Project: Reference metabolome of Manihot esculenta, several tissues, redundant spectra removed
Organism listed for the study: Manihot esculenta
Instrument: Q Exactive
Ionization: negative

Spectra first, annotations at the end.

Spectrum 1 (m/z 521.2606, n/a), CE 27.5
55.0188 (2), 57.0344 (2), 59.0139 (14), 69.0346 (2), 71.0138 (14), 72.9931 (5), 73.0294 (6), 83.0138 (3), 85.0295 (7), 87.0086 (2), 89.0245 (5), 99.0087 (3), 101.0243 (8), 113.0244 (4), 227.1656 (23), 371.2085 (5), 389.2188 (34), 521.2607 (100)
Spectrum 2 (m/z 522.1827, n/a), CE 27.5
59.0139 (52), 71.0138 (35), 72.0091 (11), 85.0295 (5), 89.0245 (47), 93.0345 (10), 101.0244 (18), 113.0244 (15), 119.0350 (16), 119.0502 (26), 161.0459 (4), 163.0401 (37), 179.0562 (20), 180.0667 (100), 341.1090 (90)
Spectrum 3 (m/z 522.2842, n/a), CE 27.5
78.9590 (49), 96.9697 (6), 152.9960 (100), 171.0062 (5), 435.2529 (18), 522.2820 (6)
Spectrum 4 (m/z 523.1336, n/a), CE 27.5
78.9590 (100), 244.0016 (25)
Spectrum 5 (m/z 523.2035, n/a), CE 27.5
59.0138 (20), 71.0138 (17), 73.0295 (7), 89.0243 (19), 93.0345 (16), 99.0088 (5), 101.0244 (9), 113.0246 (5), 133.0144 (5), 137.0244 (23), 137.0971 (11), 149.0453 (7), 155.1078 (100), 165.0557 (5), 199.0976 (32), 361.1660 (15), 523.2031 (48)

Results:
1 (521.2606): Likely formula C24H42O12 ([M-H]-, ion C24H41O12-).
Assigned peaks: 55.0188 C3H3O-; 57.0344 C3H5O-; 59.0139 C2H3O2-; 69.0346 C4H5O-; 71.0138 C3H3O2-; 72.9931 C2HO3-; 73.0294 C3H5O2-; 83.0138 C4H3O2-; 85.0295 C4H5O2-; 87.0086 C3H3O3-; 89.0245 C3H5O3-; 99.0087 C4H3O3-; 101.0243 C4H5O3-; 113.0244 C5H5O3-; 227.1656 C13H23O3-; 389.2188 C19H33O8-; 521.2607 precursor
2 (522.1827): Level 4: C21H32NO14-.
Assigned peaks: 59.0139 C2H3O2-; 71.0138 C3H3O2-; 72.0091 C2H2NO2-; 85.0295 C4H5O2-; 89.0245 C3H5O3-; 93.0345 C6H5O-; 101.0244 C4H5O3-; 113.0244 C5H5O3-; 119.0350 C4H7O4-; 119.0502 C8H7O-; 161.0459 C6H9O5-; 163.0401 C9H7O3-; 179.0562 C6H11O6-; 180.0667 C9H10NO3-; 341.1090 C12H21O11-
3 (522.2842): [M-H]- of LPS 18:1, C24H46NO9P; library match, given at the level the spectrum supports. Belongs to lysophosphatidylserine.
Assigned peaks: 78.9590 O3P-; 96.9697 H2O4P-; 152.9960 C3H6O5P-; 171.0062 C3H8O6P-; 522.2820 precursor
4 (523.1336): Not annotated.
5 (523.2035): Ion formula C22H35O14-; adduct and structure open.
Assigned peaks: 59.0138 C2H3O2-; 71.0138 C3H3O2-; 73.0295 C3H5O2-; 89.0243 C3H5O3-; 93.0345 C6H5O-; 99.0088 C4H3O3-; 101.0244 C4H5O3-; 113.0246 C5H5O3-; 133.0144 C4H5O5-; 137.0244 C7H5O3-; 137.0971 C9H13O-; 149.0453 C5H9O5-; 155.1078 C9H15O2-; 165.0557 C9H9O3-; 199.0976 C10H15O4-; 361.1660 C20H25O6-; 523.2031 precursor
